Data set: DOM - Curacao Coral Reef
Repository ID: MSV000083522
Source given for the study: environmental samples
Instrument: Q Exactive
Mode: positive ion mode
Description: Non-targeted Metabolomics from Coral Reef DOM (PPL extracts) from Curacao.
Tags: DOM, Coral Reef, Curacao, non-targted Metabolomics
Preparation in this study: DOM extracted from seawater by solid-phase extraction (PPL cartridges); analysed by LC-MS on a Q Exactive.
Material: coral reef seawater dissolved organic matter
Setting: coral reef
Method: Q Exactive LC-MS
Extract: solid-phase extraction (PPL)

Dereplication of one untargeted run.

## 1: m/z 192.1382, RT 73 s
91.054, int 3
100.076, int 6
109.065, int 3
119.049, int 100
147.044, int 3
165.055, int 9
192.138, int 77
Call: Composition C12H18NO+; not identified further. Class: Benzene and substituted derivatives. Estimated probability 1.00.
Annotated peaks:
- 100.076 C5H10NO+ loss of C7H8
- 119.049 C8H7O+ loss of C4H11N
- 192.138 precursor

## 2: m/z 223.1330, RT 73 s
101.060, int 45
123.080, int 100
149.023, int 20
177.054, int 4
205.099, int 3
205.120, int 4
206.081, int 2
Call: Ion C13H19O3+, likely [M+H]+ of C13H18O3; structure open. Estimated probability 0.97.
Annotated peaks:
- 101.060 C5H9O2+ loss of C8H10O
- 123.080 C8H11O+ loss of C5H8O2

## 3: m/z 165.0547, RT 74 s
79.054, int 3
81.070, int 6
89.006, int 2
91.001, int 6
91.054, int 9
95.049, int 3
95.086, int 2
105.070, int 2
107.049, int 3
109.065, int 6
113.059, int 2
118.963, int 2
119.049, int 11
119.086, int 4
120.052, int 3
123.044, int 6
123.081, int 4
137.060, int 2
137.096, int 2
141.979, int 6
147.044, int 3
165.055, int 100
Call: Composition C9H9O3+; not identified further. Estimated probability 1.00.
Annotated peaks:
- 79.054 C6H7+ loss of C3H2O3
- 81.070 C6H9+ loss of C3O3
- 91.054 C7H7+ loss of C2H2O3
- 95.049 C6H7O+ loss of C3H2O2
- 107.049 C7H7O+ loss of C2H2O2
- 109.065 C7H9O+ loss of C2O2
- 119.049 C8H7O+ loss of CH2O2
- 123.044 C7H7O2+ loss of C2H2O
- 137.060 C8H9O2+ loss of CO
- 147.044 C9H7O2+ loss of H2O
- 165.055 precursor

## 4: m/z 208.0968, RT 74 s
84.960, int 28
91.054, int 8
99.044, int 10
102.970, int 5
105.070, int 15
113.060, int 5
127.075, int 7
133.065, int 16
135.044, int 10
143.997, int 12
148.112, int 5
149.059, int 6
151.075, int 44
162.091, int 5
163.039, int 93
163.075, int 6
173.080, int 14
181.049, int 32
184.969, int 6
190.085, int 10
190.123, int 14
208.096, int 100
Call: Composition C11H14NO3+; not identified further. Estimated probability 0.99.
Annotated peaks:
- 91.054 C7H7+ loss of C4H7NO3
- 99.044 C5H7O2+ loss of C6H7NO
- 105.070 C8H9+ loss of C3H5NO3
- 113.060 C6H9O2+ loss of C5H5NO
- 127.075 C7H11O2+ loss of C4H3NO
- 133.065 C9H9O+ loss of C2H5NO2
- 135.044 C8H7O2+ loss of C3H7NO
- 149.059 C9H9O2+ loss of C2H5NO
- 151.075 C9H11O2+ loss of C2H3NO
- 162.091 C10H12NO+ loss of CH2O2
- 163.039 C9H7O3+ loss of C2H7N
- 163.075 C10H11O2+ loss of CH3NO
- 190.085 C11H12NO2+ loss of H2O
- 208.096 precursor

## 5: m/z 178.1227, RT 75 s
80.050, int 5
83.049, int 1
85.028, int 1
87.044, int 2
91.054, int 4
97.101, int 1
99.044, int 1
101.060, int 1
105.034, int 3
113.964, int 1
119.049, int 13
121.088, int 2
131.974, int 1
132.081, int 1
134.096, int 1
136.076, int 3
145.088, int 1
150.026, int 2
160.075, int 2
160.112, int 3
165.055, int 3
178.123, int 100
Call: Ion C11H16NO+, likely [M+H]+ of C11H15NO; structure open. Estimated probability 0.90.
Annotated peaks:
- 80.050 C5H6N+ loss of C6H10O
- 83.049 C5H7O+ loss of C6H9N
- 91.054 C7H7+ loss of C4H9NO
- 97.101 C7H13+ loss of C4H3NO
- 105.034 C7H5O+ loss of C4H11N
- 119.049 C8H7O+ loss of C3H9N
- 121.088 C8H11N+•
- 132.081 C9H10N+ loss of C2H6O
- 134.096 C9H12N+ loss of C2H4O
- 136.076 C8H10NO+ loss of C3H6
- 160.112 C11H14N+ loss of H2O
- 178.123 precursor
